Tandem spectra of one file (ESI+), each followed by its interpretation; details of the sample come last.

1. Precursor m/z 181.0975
69.034 : 3 [C4H5O+]
71.050 : 3 [C4H7O+]
80.050 : 3 [C5H6N+]
81.034 : 4 [C5H5O+]
88.040 : 9 [C3H6NO2+ loss of C6H7N]
91.055 : 9 [C7H7+ loss of C2H6N2O2]
93.070 : 3 [C7H9+ loss of C2H4N2O2]
94.066 : 4 [C6H8N+ loss of C3H5NO2]
103.055 : 3 [C8H7+ loss of CH6N2O2]
108.081 : 5 [C7H10N+ loss of C2H3NO2]
111.092 : 3 [C6H11N2+ loss of C3H2O2]
112.967 : 3
118.066 : 17 [C8H8N+ loss of CH5NO2]
119.050 : 18 [C8H7O+ loss of CH6N2O]
120.081 : 42 [C8H10N+ loss of CH3NO2]
121.085 : 5
122.061 : 9 [C7H8NO+ loss of C2H5NO]
134.061 : 3 [C8H8NO+ loss of CH5NO]
135.056 : 4 [C7H7N2O+ loss of C2H6O]
135.092 : 14 [C8H11N2+ loss of CH2O2]
136.076 : 21 [C8H10NO+ loss of CH3NO]
137.060 : 19 [C8H9O2+ loss of CH4N2]
138.063 : 4
138.092 : 4 [C8H12NO+ loss of HNCO]
145.076 : 4 [C9H9N2+ loss of 2 H2O]
146.061 : 8 [C9H8NO+ loss of H2O + NH3]
151.076 : 4
153.066 : 2 [C7H9N2O2+ loss of C2H4]
154.086 : 4 [C8H12NO2+ loss of HCN]
163.087 : 33 [C9H11N2O+ loss of H2O]
163.123 : 3
164.035 : 11
164.071 : 16 [C9H10NO2+ loss of NH3]
164.091 : 5
164.107 : 4
181.098 : 100 [precursor]
Composition C9H13N2O2+; not identified further. RT = 94 s

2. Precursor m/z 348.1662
69.034 : 10 [C4H5O+]
70.066 : 6
81.034 : 8 [C5H5O+]
84.082 : 100
85.029 : 22 [C4H5O2+]
85.085 : 5
91.055 : 5 [C7H7+]
97.029 : 9 [C5H5O2+]
99.045 : 6 [C5H7O2+]
107.050 : 8 [C7H7O+]
109.029 : 5 [C6H5O2+]
119.050 : 5 [C8H7O+]
127.040 : 12 [C6H7O3+]
144.102 : 18
151.076 : 78 [C9H11O2+]
152.079 : 8
169.087 : 13 [C9H13O3+]
187.061 : 12 [C8H11O5+]
331.131 : 11
Composition C15H26NO8+; not identified further. RT = 96 s

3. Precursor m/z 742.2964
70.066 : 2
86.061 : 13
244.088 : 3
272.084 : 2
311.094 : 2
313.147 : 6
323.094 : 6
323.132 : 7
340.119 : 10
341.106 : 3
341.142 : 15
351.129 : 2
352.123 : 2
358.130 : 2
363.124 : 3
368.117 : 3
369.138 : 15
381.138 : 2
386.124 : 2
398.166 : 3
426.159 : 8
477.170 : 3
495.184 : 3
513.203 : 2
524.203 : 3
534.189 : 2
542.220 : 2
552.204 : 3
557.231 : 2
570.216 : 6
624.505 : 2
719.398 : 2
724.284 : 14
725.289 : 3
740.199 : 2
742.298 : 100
No confident match or formula. RT = 96 s

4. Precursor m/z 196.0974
68.050 : 11 [C4H6N+]
70.066 : 9 [C4H8N+]
72.082 : 4 [C4H10N+]
80.050 : 4 [C5H6N+]
81.034 : 4 [C5H5O+]
82.066 : 4 [C5H8N+]
84.045 : 7 [C4H6NO+]
85.029 : 8 [C4H5O2+]
87.045 : 16 [C4H7O2+]
106.066 : 31 [C7H8N+ loss of C3H6O3]
107.050 : 6 [C7H7O+ loss of C3H7NO2]
108.082 : 4 [C7H10N+ loss of C3H4O3]
110.061 : 4 [C6H8NO+ loss of C4H6O2]
111.045 : 6 [C6H7O2+ loss of C4H7NO]
111.092 : 7
130.051 : 12 [C5H8NO3+ loss of C5H6]
134.061 : 46 [C8H8NO+ loss of C2H6O2]
134.097 : 5 [C9H12N+ loss of CH2O3]
136.076 : 15 [C8H10NO+ loss of C2H4O2]
137.060 : 8 [C8H9O2+ loss of C2H5NO]
137.071 : 6
138.092 : 4 [C8H12NO+ loss of C2H2O2]
140.034 : 5 [C6H6NO3+ loss of C4H8]
147.045 : 10 [C9H7O2+ loss of CH7NO]
150.092 : 10 [C9H12NO+ loss of CH2O2]
151.076 : 6 [C9H11O2+ loss of CH3NO]
151.087 : 18
152.071 : 13 [C8H10NO2+ loss of C2H4O]
154.087 : 9 [C8H12NO2+ loss of C2H2O]
168.102 : 8 [C9H14NO2+ loss of CO]
178.086 : 11 [C10H12NO2+ loss of H2O]
179.070 : 5
179.083 : 9
179.119 : 7
180.066 : 91 [C9H10NO3+ loss of CH4]
196.097 : 100 [precursor]
Composition C10H14NO3+; not identified further. RT = 97 s

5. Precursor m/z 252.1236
69.034 : 9 [C4H5O+]
70.066 : 12 [C4H8N+]
73.066 : 6 [C4H9O+]
80.050 : 8 [C5H6N+]
84.082 : 6 [C5H10N+]
85.029 : 18 [C4H5O2+]
86.061 : 6 [C4H8NO+]
87.045 : 61 [C4H7O2+]
97.029 : 5 [C5H5O2+]
98.985 : 19
112.076 : 88 [C6H10NO+]
113.080 : 7
116.071 : 8 [C5H10NO2+]
120.081 : 6 [C8H10N+]
121.065 : 15 [C8H9O+]
122.097 : 6 [C8H12N+]
126.056 : 6 [C6H8NO2+]
128.107 : 5 [C7H14NO+]
130.087 : 5 [C6H12NO2+]
136.062 : 5
136.113 : 6 [C9H14N+]
140.071 : 5 [C7H10NO2+]
145.050 : 5 [C6H9O4+]
147.068 : 12 [C9H9NO+•]
148.076 : 53 [C9H10NO+]
149.061 : 10 [C9H9O2+]
149.080 : 6
160.076 : 7 [C10H10NO+ loss of C3H8O3]
166.087 : 9 [C9H12NO2+ loss of C4H6O2]
167.118 : 5
193.135 : 4
216.103 : 33 [C13H14NO2+ loss of 2 H2O]
217.106 : 6
234.113 : 54 [C13H16NO3+ loss of H2O]
235.115 : 9
252.124 : 100 [precursor]
Ion C13H18NO4+, likely [M+H]+ of C13H17NO4; structure open. RT = 98 s

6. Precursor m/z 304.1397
98.061 : 4
107.050 : 100 [C7H7O+]
108.053 : 8
120.081 : 3
136.076 : 6
217.134 : 7
245.130 : 14
269.129 : 3
Ion C13H22NO7+, likely [M+NH4]+ of C13H18O7; structure open. RT = 98 s.
Ranked candidates for C13H18O7 [M+NH4]+: Salicin, OCc1ccccc1OC1OC(CO)C(O)C(O)C1O: 25%; 2-hydroxybenzyl beta-d-glucopyranoside, OCC1OC(OCc2ccccc2O)C(O)C(O)C1O: 3%; OCc1ccccc1OC1C(CO)OC(O)C(O)C1O: 3%; something else: 69%

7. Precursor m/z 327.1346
98.985 : 55
107.050 : 100 [C7H7O+]
108.053 : 7
130.051 : 6 [C5H8NO3+]
130.066 : 27 [C9H8N+]
132.045 : 10 [C8H6NO+]
157.076 : 9 [C10H9N2+]
158.061 : 36 [C10H8NO+]
159.064 : 4
174.993 : 12
175.087 : 65 [C10H11N2O+]
176.090 : 8
203.082 : 3
204.066 : 5
221.093 : 77 [C11H13N2O3+]
222.096 : 12
251.001 : 4
310.130 : 6
327.135 : 26 [precursor]
Ion C18H19N2O4+, likely [M+H]+ of C18H18N2O4; structure open. RT = 98 s

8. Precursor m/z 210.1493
60.082 : 7 [C3H10N+]
93.071 : 2
107.050 : 67 [C7H7O+]
108.053 : 7
114.092 : 2
121.065 : 8 [C8H9O+ loss of C4H11NO]
124.040 : 2
137.060 : 4 [C8H9O2+ loss of C4H11N]
149.060 : 10
167.071 : 29
181.086 : 11
210.149 : 100 [precursor]
Composition C12H20NO2+; not identified further. RT = 98 s

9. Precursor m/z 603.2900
72.082 : 11 [C4H10N+]
86.097 : 4
87.056 : 6 [C3H7N2O+]
107.050 : 12 [C7H7O+]
110.072 : 100 [C5H8N3+]
111.075 : 4
156.077 : 6 [C6H10N3O2+]
184.072 : 4
190.062 : 5 [C9H8N3O2+]
195.040 : 3
207.089 : 4
217.073 : 4
223.156 : 5
234.099 : 3
235.083 : 5
251.151 : 4
269.162 : 13
332.098 : 3
348.140 : 5
349.123 : 4 [C9H17N8O7+]
366.150 : 4
480.223 : 5 [C20H30N7O7+]
497.248 : 63 [C20H33N8O7+]
498.251 : 20
603.285 : 26 [precursor]
Ion C27H39N8O8+, likely [M+H]+ of C27H38N8O8; structure open. RT = 98 s

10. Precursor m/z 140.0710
67.055 : 22 [C5H7+ loss of C2H3NO2]
69.034 : 6 [C4H5O+ loss of C3H5NO]
70.066 : 9 [C4H8N+ loss of C3H2O2]
71.050 : 26 [C4H7O+ loss of C3H3NO]
79.055 : 6 [C6H7+ loss of CH3NO2]
80.050 : 6 [C5H6N+ loss of C2H4O2]
81.034 : 23 [C5H5O+ loss of C2H5NO]
81.071 : 11 [C6H9+ loss of CHNO2]
82.066 : 7 [C5H8N+ loss of C2H2O2]
84.082 : 9 [C5H10N+ loss of C2O2]
94.066 : 48 [C6H8N+ loss of CH2O2]
95.050 : 35 [C6H7O+ loss of CH3NO]
95.061 : 11
95.069 : 5
95.086 : 18
96.045 : 10 [C5H6NO+ loss of C2H4O]
97.066 : 17 [C6H9O+ loss of HNCO]
98.061 : 13 [C5H8NO+ loss of C2H2O]
98.985 : 6
99.045 : 5 [C5H7O2+ loss of C2H3N]
100.076 : 5
109.029 : 16 [C6H5O2+ loss of CH5N]
112.040 : 13 [C5H6NO2+ loss of C2H4]
112.076 : 34 [C6H10NO+ loss of CO]
113.060 : 19 [C6H9O2+ loss of HCN]
113.080 : 5
116.973 : 20
122.061 : 54 [C7H8NO+ loss of H2O]
123.045 : 28 [C7H7O2+ loss of NH3]
123.056 : 19
123.064 : 5
123.081 : 9
123.092 : 15
124.040 : 6 [C6H6NO2+ loss of CH4]
138.055 : 6
140.071 : 100 [precursor]
Composition C7H10NO2+; not identified further. RT = 98 s

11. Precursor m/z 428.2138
57.035 : 4
61.029 : 5 [C2H5O2+]
69.034 : 13 [C4H5O+]
69.071 : 17 [C5H9+]
70.066 : 50
72.082 : 4
84.045 : 5
84.082 : 100
85.029 : 88 [C4H5O2+]
85.085 : 5
86.097 : 17
87.045 : 5 [C4H7O2+]
97.029 : 21 [C5H5O2+]
99.045 : 4 [C5H7O2+]
107.050 : 4 [C7H7O+]
109.029 : 12 [C6H5O2+]
110.072 : 5
111.044 : 5 [C6H7O2+]
120.081 : 4
127.039 : 28 [C6H7O3+]
137.060 : 18 [C8H9O2+]
144.103 : 6
145.050 : 43 [C6H9O4+]
156.810 : 4
163.061 : 15 [C6H11O5+]
188.092 : 12 [C8H14NO4+]
191.118 : 5
206.102 : 13
215.140 : 8
223.144 : 16
244.130 : 5
274.129 : 5
285.058 : 4
301.081 : 4
325.115 : 25 [C12H21O10+]
410.142 : 4
Composition C17H34NO11+; not identified further. RT = 99 s

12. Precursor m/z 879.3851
72.082 : 9 [C4H10N+]
82.066 : 6 [C5H8N+]
84.045 : 11 [C4H6NO+]
96.045 : 6 [C5H6NO+]
98.061 : 5 [C5H8NO+]
126.056 : 28 [C6H8NO2+]
128.071 : 56 [C6H10NO2+]
129.075 : 3
138.055 : 100 [C7H8NO2+]
139.059 : 5
144.066 : 17 [C6H10NO3+]
144.102 : 34 [C7H14NO2+]
168.066 : 31 [C8H10NO3+]
173.093 : 17 [C7H13N2O3+]
174.077 : 5 [C7H12NO4+]
186.077 : 17 [C8H12NO4+]
191.103 : 46 [C7H15N2O4+]
192.106 : 3
204.087 : 10 [C8H14NO5+]
257.114 : 5
302.136 : 4
320.146 : 19 [C12H22N3O7+]
329.172 : 12 [C15H25N2O6+]
357.167 : 5
491.237 : 4
560.244 : 7 [C19H38N5O14+]
676.305 : 25
677.310 : 10
879.386 : 72 [precursor]
Ion C36H59N6O19+, likely [M+H]+ of C36H58N6O19; structure open. RT = 100 s.
Ranked candidates for C36H58N6O19 [M+H]+: CC(=O)NC1C(OC2C3COC(O3)C(NC(C)=O)C2OC(C)C(=O)NC(C(=O)NC(CCC(=O)NC(CCCC(N)C(=O)O)C(=O)O)C(=O)O)C(C)C)OC(CO)C(O)C1O (in silico): 17%; something else: 83%

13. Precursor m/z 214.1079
67.055 : 14 [C5H7+]
70.066 : 54 [C4H8N+]
71.050 : 13 [C4H7O+]
71.069 : 19
72.082 : 31 [C4H10N+]
80.050 : 37 [C5H6N+]
81.034 : 25 [C5H5O+]
83.050 : 14 [C5H7O+]
84.045 : 24 [C4H6NO+]
84.082 : 15 [C5H10N+]
85.066 : 42 [C5H9O+]
86.061 : 21 [C4H8NO+]
86.097 : 20 [C5H12N+]
89.043 : 16
95.086 : 13 [C7H11+]
98.061 : 14 [C5H8NO+]
100.076 : 13 [C5H10NO+]
110.060 : 19 [C6H8NO+]
111.045 : 15 [C6H7O2+]
112.076 : 26 [C6H10NO+]
124.076 : 29 [C7H10NO+ loss of C3H6O3]
130.050 : 32 [C5H8NO3+ loss of C5H8O]
137.071 : 40
140.107 : 13 [C8H14NO+ loss of C2H2O3]
150.092 : 18 [C9H12NO+ loss of CH2O2 + H2O]
151.076 : 35 [C9H11O2+ loss of CH5NO2]
152.071 : 39 [C8H10NO2+ loss of C2H6O2]
154.087 : 32 [C8H12NO2+ loss of C2H4O2]
168.102 : 47 [C9H14NO2+ loss of CH2O2]
178.087 : 24 [C10H12NO2+ loss of 2 H2O]
179.082 : 20
186.079 : 19
187.087 : 17
196.098 : 90 [C10H14NO3+ loss of H2O]
197.095 : 14
214.110 : 100 [precursor]
Ion C10H16NO4+, likely [M+H]+ of C10H15NO4; structure open. RT = 101 s

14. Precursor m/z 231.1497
69.071 : 6 [C5H9+]
70.066 : 9 [C4H8N+]
85.029 : 32
86.061 : 6 [C4H8NO+]
86.097 : 100 [C5H12N+]
87.101 : 8
144.081 : 4
158.097 : 5 [C11H12N+ loss of C3H7NO]
170.097 : 6 [C12H12N+ loss of C2H7NO]
173.081 : 4
174.092 : 3
213.139 : 82 [C14H17N2+ loss of H2O]
214.143 : 19
231.150 : 71 [precursor]
Ion C14H19N2O+, likely [M+H]+ of C14H18N2O; structure open. Class: Indoles and derivatives. RT = 101 s

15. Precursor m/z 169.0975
67.055 : 4
82.066 : 9 [C5H8N+ loss of C3H5NO2]
96.045 : 4
108.081 : 23 [C7H10N+ loss of CH3NO2]
109.085 : 3
110.061 : 4
124.076 : 8 [C7H10NO+ loss of CH3NO]
126.092 : 100 [C7H12NO+ loss of HNCO]
127.095 : 12
128.951 : 4
134.060 : 3
146.962 : 4
151.087 : 4 [C8H11N2O+ loss of H2O]
152.071 : 20 [C8H10NO2+ loss of NH3]
169.098 : 12 [precursor]
Composition C8H13N2O2+; not identified further. RT = 101 s

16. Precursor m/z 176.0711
74.061 : 4
80.050 : 6 [C5H6N+ loss of C5H4O2]
81.034 : 6 [C5H5O+ loss of C5H5NO]
84.082 : 4
91.055 : 6 [C7H7+ loss of C3H3NO2]
98.061 : 3
98.985 : 6
103.055 : 6 [C8H7+ loss of C2H3NO2]
116.107 : 3
117.070 : 4 [C9H9+ loss of CHNO2]
118.066 : 4 [C8H8N+ loss of C2H2O2]
119.074 : 19 [C8H9N+•]
120.045 : 9 [C7H6NO+ loss of C3H4O]
120.082 : 4 [C8H10N+ loss of C2O2]
128.951 : 4
130.066 : 9 [C9H8N+ loss of CH2O2]
131.050 : 15 [C9H7O+ loss of CH3NO]
131.086 : 5
132.045 : 6 [C8H6NO+ loss of C2H4O]
134.097 : 3
136.076 : 3
143.073 : 4
145.029 : 5 [C9H5O2+ loss of CH5N]
146.962 : 5
148.076 : 53 [C9H10NO+ loss of CO]
149.024 : 8
149.060 : 4 [C9H9O2+ loss of HCN]
149.071 : 4
149.081 : 7
158.061 : 12 [C10H8NO+ loss of H2O]
158.082 : 7
158.097 : 22
159.065 : 4
159.081 : 3
159.092 : 16
176.071 : 100 [precursor]
Composition C10H10NO2+; not identified further. RT = 101 s

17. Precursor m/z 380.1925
69.034 : 6 [C4H5O+]
70.066 : 43 [C4H8N+]
81.034 : 10 [C5H5O+]
84.045 : 4 [C4H6NO+]
84.081 : 16 [C5H10N+]
85.029 : 11 [C4H5O2+]
86.097 : 4
97.029 : 5 [C5H5O2+]
99.045 : 5 [C5H7O2+]
107.050 : 15 [C7H7O+]
109.102 : 5 [C8H13+]
113.072 : 16
116.071 : 9 [C5H10NO2+]
127.039 : 6 [C6H7O3+]
141.103 : 5
154.123 : 21 [C9H16NO+]
161.070 : 5
169.097 : 4
172.134 : 22 [C9H18NO2+]
173.093 : 5
184.134 : 17 [C10H18NO2+]
201.114 : 5 [C10H17O4+]
213.124 : 11
218.139 : 6 [C10H20NO4+]
250.144 : 10
280.156 : 6 [C15H22NO4+]
295.131 : 11
296.150 : 25
297.151 : 4
298.167 : 4 [C15H24NO5+ loss of CH6O4]
316.176 : 28
326.159 : 5
344.171 : 28 [C16H26NO7+ loss of 2 H2O]
362.182 : 100 [C16H28NO8+ loss of H2O]
363.188 : 25
380.191 : 22 [precursor]
Ion C16H30NO9+, likely [M+H]+ of C16H29NO9; structure open. RT = 102 s

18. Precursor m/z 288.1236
105.071 : 71 [C8H9+]
107.050 : 100 [C7H7O+]
108.053 : 10
119.050 : 8 [C8H7O+]
123.045 : 17 [C7H7O2+]
127.040 : 3
136.076 : 51 [C8H10NO+]
137.080 : 5
147.044 : 8 [C9H7O2+]
165.055 : 42 [C9H9O3+]
166.059 : 5
182.082 : 78 [C9H12NO3+]
183.085 : 10
Ion C16H18NO4+, likely [M+H]+ of C16H17NO4; structure open. Class: Carboxylic acids and derivatives. RT = 102 s

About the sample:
Organism: Cyrtopodium glutiniferum
Acquired on: Q Exactive Plus
Preparation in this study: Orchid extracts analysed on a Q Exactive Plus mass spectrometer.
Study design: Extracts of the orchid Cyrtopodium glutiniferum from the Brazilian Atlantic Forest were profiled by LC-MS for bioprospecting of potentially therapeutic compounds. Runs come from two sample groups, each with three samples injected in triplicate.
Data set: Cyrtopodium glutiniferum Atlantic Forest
